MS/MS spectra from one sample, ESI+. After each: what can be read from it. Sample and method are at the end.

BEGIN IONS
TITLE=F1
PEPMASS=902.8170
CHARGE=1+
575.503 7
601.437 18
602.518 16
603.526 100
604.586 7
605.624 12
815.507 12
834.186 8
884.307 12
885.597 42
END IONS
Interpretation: The ion is C57H108NO6+. RT = 400 s.
Peak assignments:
- 575.503 C37H67O4+
- 602.518 C38H68NO4+
- 605.624 C41H81O2+

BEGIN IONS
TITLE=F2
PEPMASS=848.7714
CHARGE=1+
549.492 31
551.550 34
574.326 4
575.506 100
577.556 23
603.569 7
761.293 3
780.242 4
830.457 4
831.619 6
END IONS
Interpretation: C53H102NO6+; most likely C53H98O6 as [M+NH4]+. No structure assigned. Class: Glycerolipids. RT = 440 s.
Peak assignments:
- 549.492 C35H65O4+
- 575.506 C37H67O4+
- 577.556 C38H73O3+
- 603.569 C40H75O3+

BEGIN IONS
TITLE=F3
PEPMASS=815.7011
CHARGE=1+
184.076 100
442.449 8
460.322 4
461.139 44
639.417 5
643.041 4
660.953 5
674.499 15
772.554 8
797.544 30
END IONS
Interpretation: C47H96N2O6P+; most likely C47H95N2O6P as [M+H]+. No structure assigned. RT = 537 s.
Peak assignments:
- 184.076 C12H10NO+
- 460.322 C24H47NO5P+

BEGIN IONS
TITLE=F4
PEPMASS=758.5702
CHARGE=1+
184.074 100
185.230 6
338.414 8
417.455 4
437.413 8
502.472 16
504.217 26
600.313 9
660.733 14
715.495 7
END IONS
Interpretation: C42H81NO8P+; most likely C42H80NO8P as [M+H]+. No structure assigned. RT = 540 s

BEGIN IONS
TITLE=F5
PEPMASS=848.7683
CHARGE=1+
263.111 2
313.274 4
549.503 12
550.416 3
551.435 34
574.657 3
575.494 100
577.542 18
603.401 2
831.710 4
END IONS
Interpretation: The ion is C53H102NO6+. RT = 1538 s.
Peak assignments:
- 551.435 C33H59O6+

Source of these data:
Organism: Mus musculus
Mass spectrometer: LTQ-FT Thermo Scientific
Method: phospholipid positive mode LC-MS, FT-ICR
Material: hepatocyte lipid droplets
Genotype: wild type
Treatment: fasted, normal chow diet
Study: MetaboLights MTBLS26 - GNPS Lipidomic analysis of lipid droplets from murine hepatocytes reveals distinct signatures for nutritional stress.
Keywords: murine
